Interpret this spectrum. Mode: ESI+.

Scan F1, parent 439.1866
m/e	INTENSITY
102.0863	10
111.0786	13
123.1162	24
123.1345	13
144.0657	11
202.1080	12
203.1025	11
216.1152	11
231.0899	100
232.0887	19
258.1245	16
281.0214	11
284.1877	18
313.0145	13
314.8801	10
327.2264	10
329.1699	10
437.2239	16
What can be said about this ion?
[2M+Na]+ of C14H12N2: Neocuproine, Cc1ccc2ccc3ccc(C)nc3c2n1. This ion alone may not settle the call. Estimated probability 0.90. It comes off at 188 s.
Peak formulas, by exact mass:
  232.0887 C15H10N3+
  123.1162 C9H15+

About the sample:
Instrument: maXis
Run type: standard
Extract: methanol
Dose: 10 µM
Project: NIH Pharmacologically Active Library
Accession: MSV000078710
